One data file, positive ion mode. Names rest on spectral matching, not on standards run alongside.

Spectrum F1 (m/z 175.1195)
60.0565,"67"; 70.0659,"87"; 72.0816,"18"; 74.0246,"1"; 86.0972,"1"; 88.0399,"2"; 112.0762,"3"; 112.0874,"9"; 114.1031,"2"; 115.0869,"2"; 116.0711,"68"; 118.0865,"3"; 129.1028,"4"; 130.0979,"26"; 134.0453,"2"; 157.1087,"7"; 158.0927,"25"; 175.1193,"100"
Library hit: Arginine; C6H14N4O2; [M+H]+; N=C(N)NCCCC(N)C(=O)O. Belongs to Organic acids and derivatives / Carboxylic acids and derivatives. Eluted at 664 s.
Peak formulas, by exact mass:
- 175.1193 C6H15N4O2+ precursor
- 158.0927 C6H12N3O2+ (NH3 lost)
- 157.1087 C6H13N4O+ (H2O lost)
- 130.0979 C5H12N3O+ (CH3NO lost)
- 116.0711 C5H10NO2+ (*CCCC(N)C(=O)O)
- 115.0869 C5H11N2O+ (CH4N2O lost)
- 114.1031 C5H12N3+ (CH3NO2 lost)
- 112.0874 C5H10N3+ (CH5NO2 lost)
- 72.0816 C4H10N+
- 70.0659 C4H8N+

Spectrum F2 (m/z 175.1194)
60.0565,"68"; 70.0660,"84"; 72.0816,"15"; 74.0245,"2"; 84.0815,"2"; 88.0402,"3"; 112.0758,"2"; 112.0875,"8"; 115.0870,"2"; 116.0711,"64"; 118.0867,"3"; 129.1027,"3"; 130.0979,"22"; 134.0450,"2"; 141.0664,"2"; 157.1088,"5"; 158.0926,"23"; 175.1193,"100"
Level 2: Arginine | C6H14N4O2 | [M+H]+ | N=C(N)NCCCC(N)C(=O)O. (Organic acids and derivatives / Carboxylic acids and derivatives). Eluted at 684 s.
Peak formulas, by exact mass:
- 175.1193 C6H15N4O2+ precursor
- 158.0926 C6H12N3O2+ (NH3 lost)
- 157.1088 C6H13N4O+ (H2O lost)
- 130.0979 C5H12N3O+ (CH3NO lost)
- 116.0711 C5H10NO2+ (*CCCC(N)C(=O)O)
- 115.0870 C5H11N2O+ (CH4N2O lost)
- 112.0875 C5H10N3+ (CH5NO2 lost)
- 72.0816 C4H10N+
- 70.0660 C4H8N+

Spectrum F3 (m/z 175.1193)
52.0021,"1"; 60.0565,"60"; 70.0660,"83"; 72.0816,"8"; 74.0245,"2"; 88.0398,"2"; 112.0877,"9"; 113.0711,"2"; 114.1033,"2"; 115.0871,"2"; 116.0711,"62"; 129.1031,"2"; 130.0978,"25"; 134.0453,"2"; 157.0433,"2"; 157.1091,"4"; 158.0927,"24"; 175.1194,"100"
[M+H]+ of Arginine (C6H14N4O2); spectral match. N=C(N)NCCCC(N)C(=O)O. Class: Carboxylic acids and derivatives. Eluted at 838 s.
Peak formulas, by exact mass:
- 175.1194 C6H15N4O2+ precursor
- 158.0927 C6H12N3O2+ (NH3 lost)
- 157.1091 C6H13N4O+ (H2O lost)
- 130.0978 C5H12N3O+ (CH3NO lost)
- 116.0711 C5H10NO2+ (*CCCC(N)C(=O)O)
- 115.0871 C5H11N2O+ (CH4N2O lost)
- 114.1033 C5H12N3+ (CH3NO2 lost)
- 113.0711 C5H9N2O+ (CH6N2O lost)
- 112.0877 C5H10N3+ (CH5NO2 lost)
- 72.0816 C4H10N+
- 70.0660 C4H8N+

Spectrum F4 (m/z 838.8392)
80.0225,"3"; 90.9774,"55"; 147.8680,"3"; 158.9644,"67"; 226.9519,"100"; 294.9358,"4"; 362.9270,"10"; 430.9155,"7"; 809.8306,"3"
Unassigned. Eluted at 837 s.

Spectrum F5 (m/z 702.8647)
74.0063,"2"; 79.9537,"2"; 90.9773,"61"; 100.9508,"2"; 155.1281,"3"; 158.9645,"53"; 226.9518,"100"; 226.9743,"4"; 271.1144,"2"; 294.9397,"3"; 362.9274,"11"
No annotation. Eluted at 837 s.

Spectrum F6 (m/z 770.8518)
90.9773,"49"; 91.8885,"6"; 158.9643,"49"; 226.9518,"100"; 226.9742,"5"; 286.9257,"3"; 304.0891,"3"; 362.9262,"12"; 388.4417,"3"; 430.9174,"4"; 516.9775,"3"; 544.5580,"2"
Not annotated. Eluted at 837 s.

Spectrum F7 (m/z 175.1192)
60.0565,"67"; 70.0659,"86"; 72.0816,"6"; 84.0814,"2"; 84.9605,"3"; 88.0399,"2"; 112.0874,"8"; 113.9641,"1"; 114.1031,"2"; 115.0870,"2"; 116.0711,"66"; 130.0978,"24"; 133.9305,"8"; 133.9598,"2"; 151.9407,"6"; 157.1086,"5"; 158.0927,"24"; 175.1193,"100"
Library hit: Arginine; C6H14N4O2; [M+H]+; N=C(N)NCCCC(N)C(=O)O. Eluted at 844 s.
Peak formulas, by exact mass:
- 175.1193 C6H15N4O2+ precursor
- 158.0927 C6H12N3O2+ (NH3 lost)
- 157.1086 C6H13N4O+ (H2O lost)
- 130.0978 C5H12N3O+ (CH3NO lost)
- 116.0711 C5H10NO2+ (*CCCC(N)C(=O)O)
- 115.0870 C5H11N2O+ (CH4N2O lost)
- 114.1031 C5H12N3+ (CH3NO2 lost)
- 112.0874 C5H10N3+ (CH5NO2 lost)
- 72.0816 C4H10N+
- 70.0659 C4H8N+

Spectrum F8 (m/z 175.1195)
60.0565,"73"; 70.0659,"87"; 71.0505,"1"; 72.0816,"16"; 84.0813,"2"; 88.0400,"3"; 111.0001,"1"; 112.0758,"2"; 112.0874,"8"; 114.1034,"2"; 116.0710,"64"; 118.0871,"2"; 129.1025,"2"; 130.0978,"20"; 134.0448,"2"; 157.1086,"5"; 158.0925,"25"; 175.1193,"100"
Arginine, C6H14N4O2, [M+H]+, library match (level 2). SMILES N=C(N)NCCCC(N)C(=O)O. (Carboxylic acids and derivatives). Eluted at 689 s.
Peak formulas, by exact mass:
- 175.1193 C6H15N4O2+ precursor
- 158.0925 C6H12N3O2+ (NH3 lost)
- 157.1086 C6H13N4O+ (H2O lost)
- 130.0978 C5H12N3O+ (CH3NO lost)
- 116.0710 C5H10NO2+ (*CCCC(N)C(=O)O)
- 114.1034 C5H12N3+ (CH3NO2 lost)
- 112.0874 C5H10N3+ (CH5NO2 lost)
- 72.0816 C4H10N+
- 70.0659 C4H8N+

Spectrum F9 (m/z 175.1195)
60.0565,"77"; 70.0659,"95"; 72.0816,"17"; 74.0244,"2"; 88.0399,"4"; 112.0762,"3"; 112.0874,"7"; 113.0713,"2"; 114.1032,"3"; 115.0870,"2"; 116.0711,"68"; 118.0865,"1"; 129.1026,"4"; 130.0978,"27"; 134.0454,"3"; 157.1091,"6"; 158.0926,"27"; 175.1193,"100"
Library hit: Arginine; C6H14N4O2; [M+H]+; N=C(N)NCCCC(N)C(=O)O. Eluted at 674 s.
Peak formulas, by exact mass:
- 175.1193 C6H15N4O2+ precursor
- 158.0926 C6H12N3O2+ (NH3 lost)
- 157.1091 C6H13N4O+ (H2O lost)
- 130.0978 C5H12N3O+ (CH3NO lost)
- 116.0711 C5H10NO2+ (*CCCC(N)C(=O)O)
- 115.0870 C5H11N2O+ (CH4N2O lost)
- 114.1032 C5H12N3+ (CH3NO2 lost)
- 113.0713 C5H9N2O+ (CH6N2O lost)
- 112.0874 C5H10N3+ (CH5NO2 lost)
- 72.0816 C4H10N+
- 70.0659 C4H8N+

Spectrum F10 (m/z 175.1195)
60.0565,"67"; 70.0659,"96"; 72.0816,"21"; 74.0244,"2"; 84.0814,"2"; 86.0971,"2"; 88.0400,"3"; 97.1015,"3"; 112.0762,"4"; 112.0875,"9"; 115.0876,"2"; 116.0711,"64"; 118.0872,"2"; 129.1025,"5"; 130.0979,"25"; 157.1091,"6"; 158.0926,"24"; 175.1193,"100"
Level 2: Arginine | C6H14N4O2 | [M+H]+ | N=C(N)NCCCC(N)C(=O)O. Belongs to Organic acids and derivatives > Carboxylic acids and derivatives. Eluted at 649 s.
Peak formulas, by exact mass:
- 175.1193 C6H15N4O2+ precursor
- 158.0926 C6H12N3O2+ (NH3 lost)
- 157.1091 C6H13N4O+ (H2O lost)
- 130.0979 C5H12N3O+ (CH3NO lost)
- 116.0711 C5H10NO2+ (*CCCC(N)C(=O)O)
- 115.0876 C5H11N2O+ (CH4N2O lost)
- 112.0875 C5H10N3+ (CH5NO2 lost)
- 72.0816 C4H10N+
- 70.0659 C4H8N+

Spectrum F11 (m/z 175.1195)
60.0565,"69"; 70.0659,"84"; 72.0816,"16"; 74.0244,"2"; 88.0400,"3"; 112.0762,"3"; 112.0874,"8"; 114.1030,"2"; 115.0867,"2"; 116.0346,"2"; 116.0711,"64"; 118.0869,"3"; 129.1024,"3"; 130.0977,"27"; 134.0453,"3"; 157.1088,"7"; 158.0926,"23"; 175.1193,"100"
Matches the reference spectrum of Arginine. Formula C6H14N4O2, ion [M+H]+, structure C(CCNC(=N)N)C(N)C(=O)O. Eluted at 669 s.
Peak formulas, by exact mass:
- 175.1193 C6H15N4O2+ precursor
- 158.0926 C6H12N3O2+ (NH3 lost)
- 157.1088 C6H13N4O+ (H2O lost)
- 130.0977 C5H12N3O+ (CH3NO lost)
- 116.0711 C5H10NO2+ (*CCCC(N)C(=O)O)
- 115.0867 C5H11N2O+ (CH4N2O lost)
- 114.1030 C5H12N3+ (CH3NO2 lost)
- 112.0874 C5H10N3+ (CH5NO2 lost)
- 72.0816 C4H10N+
- 70.0659 C4H8N+

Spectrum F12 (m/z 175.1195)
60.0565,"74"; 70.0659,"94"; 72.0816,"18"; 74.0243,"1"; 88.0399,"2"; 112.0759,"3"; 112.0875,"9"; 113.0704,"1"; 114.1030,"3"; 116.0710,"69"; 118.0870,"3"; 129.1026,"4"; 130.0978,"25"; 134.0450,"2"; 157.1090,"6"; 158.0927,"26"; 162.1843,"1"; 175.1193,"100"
Neutral formula C6H14N4O2 ([M+H]+); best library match Arginine, SMILES N=C(N)NCCCC(N)C(=O)O. Eluted at 659 s.
Peak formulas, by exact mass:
- 175.1193 C6H15N4O2+ precursor
- 158.0927 C6H12N3O2+ (NH3 lost)
- 157.1090 C6H13N4O+ (H2O lost)
- 130.0978 C5H12N3O+ (CH3NO lost)
- 116.0710 C5H10NO2+ (*CCCC(N)C(=O)O)
- 114.1030 C5H12N3+ (CH3NO2 lost)
- 112.0875 C5H10N3+ (CH5NO2 lost)
- 72.0816 C4H10N+
- 70.0659 C4H8N+

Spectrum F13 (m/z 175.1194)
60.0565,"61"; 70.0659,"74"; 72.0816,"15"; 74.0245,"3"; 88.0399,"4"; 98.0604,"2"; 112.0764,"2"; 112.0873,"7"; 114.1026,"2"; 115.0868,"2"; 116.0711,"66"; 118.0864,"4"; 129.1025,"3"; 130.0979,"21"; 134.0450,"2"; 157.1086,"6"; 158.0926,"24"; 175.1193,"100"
Arginine, C6H14N4O2, [M+H]+, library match (level 2). SMILES N=C(N)NCCCC(N)C(=O)O. Belongs to Carboxylic acids and derivatives. Eluted at 703 s.
Peak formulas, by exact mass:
- 175.1193 C6H15N4O2+ precursor
- 158.0926 C6H12N3O2+ (NH3 lost)
- 157.1086 C6H13N4O+ (H2O lost)
- 130.0979 C5H12N3O+ (CH3NO lost)
- 116.0711 C5H10NO2+ (*CCCC(N)C(=O)O)
- 115.0868 C5H11N2O+ (CH4N2O lost)
- 114.1026 C5H12N3+ (CH3NO2 lost)
- 112.0873 C5H10N3+ (CH5NO2 lost)
- 72.0816 C4H10N+
- 70.0659 C4H8N+

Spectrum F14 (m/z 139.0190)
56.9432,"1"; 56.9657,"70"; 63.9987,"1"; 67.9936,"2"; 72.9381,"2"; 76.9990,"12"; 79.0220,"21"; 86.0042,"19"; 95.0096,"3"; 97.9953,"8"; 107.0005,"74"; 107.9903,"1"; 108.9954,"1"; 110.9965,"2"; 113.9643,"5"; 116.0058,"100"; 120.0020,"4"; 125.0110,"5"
Not annotated. Eluted at 881 s.

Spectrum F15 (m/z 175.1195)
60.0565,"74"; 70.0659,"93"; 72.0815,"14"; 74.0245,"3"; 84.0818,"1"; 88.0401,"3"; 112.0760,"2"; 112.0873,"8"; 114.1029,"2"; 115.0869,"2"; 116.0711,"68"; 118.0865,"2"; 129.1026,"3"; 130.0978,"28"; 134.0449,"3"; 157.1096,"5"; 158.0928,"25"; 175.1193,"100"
Putatively Arginine (C6H14N4O2, [M+H]+): N=C(N)NCCCC(N)C(=O)O. Eluted at 679 s.
Peak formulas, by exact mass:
- 175.1193 C6H15N4O2+ precursor
- 158.0928 C6H12N3O2+ (NH3 lost)
- 157.1096 C6H13N4O+ (H2O lost)
- 130.0978 C5H12N3O+ (CH3NO lost)
- 116.0711 C5H10NO2+ (*CCCC(N)C(=O)O)
- 115.0869 C5H11N2O+ (CH4N2O lost)
- 114.1029 C5H12N3+ (CH3NO2 lost)
- 112.0873 C5H10N3+ (CH5NO2 lost)
- 72.0815 C4H10N+
- 70.0659 C4H8N+

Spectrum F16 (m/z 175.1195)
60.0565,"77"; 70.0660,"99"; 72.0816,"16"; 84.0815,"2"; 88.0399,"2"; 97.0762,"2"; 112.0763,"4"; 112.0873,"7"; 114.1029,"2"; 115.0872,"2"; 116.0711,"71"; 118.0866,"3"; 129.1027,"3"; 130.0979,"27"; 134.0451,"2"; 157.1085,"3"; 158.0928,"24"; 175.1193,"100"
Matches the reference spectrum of Arginine. Formula C6H14N4O2, ion [M+H]+, structure N=C(N)NCCCC(N)C(=O)O. Eluted at 654 s.
Peak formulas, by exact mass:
- 175.1193 C6H15N4O2+ precursor
- 158.0928 C6H12N3O2+ (NH3 lost)
- 157.1085 C6H13N4O+ (H2O lost)
- 130.0979 C5H12N3O+ (CH3NO lost)
- 116.0711 C5H10NO2+ (*CCCC(N)C(=O)O)
- 115.0872 C5H11N2O+ (CH4N2O lost)
- 114.1029 C5H12N3+ (CH3NO2 lost)
- 112.0873 C5H10N3+ (CH5NO2 lost)
- 72.0816 C4H10N+
- 70.0660 C4H8N+

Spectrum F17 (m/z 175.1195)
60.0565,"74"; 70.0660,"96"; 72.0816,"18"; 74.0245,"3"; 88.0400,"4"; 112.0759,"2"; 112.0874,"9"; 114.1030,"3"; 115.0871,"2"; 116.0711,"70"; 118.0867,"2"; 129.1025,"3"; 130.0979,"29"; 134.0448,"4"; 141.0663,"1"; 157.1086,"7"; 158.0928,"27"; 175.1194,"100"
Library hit: Arginine; C6H14N4O2; [M+H]+; NC(=N)NCCCC(N)C(=O)O. Class: Organic acids and derivatives > Carboxylic acids and derivatives. Eluted at 695 s.
Peak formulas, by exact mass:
- 175.1194 C6H15N4O2+ precursor
- 158.0928 C6H12N3O2+ (NH3 lost)
- 157.1086 C6H13N4O+ (H2O lost)
- 130.0979 C5H12N3O+ (CH3NO lost)
- 116.0711 C5H10NO2+ (*CCCC(N)C(=O)O)
- 115.0871 C5H11N2O+ (CH4N2O lost)
- 114.1030 C5H12N3+ (CH3NO2 lost)
- 112.0874 C5H10N3+ (CH5NO2 lost)
- 72.0816 C4H10N+
- 70.0660 C4H8N+

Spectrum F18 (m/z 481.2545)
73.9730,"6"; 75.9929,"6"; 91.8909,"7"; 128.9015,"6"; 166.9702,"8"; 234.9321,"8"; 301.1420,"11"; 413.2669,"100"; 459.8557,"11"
Unknown. Eluted at 752 s.

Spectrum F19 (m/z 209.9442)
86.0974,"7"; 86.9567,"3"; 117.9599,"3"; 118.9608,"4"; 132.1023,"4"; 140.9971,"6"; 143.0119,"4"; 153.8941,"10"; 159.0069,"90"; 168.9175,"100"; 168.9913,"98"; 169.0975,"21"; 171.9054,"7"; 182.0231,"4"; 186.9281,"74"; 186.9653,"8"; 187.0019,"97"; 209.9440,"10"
Not annotated. Eluted at 860 s.

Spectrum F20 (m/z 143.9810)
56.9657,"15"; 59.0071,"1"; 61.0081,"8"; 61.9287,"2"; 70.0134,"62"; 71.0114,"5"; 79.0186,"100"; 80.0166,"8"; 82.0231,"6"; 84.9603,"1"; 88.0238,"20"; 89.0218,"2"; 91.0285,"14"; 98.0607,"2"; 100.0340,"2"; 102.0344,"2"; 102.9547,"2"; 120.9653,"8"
Unknown. Eluted at 847 s.

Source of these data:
Acquired on: Q Exactive
Extract: methanol-water 1:1
Method: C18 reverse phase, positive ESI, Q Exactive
Treatment: chemical mixture added
Time: 6 h
Run type: medium control
Title: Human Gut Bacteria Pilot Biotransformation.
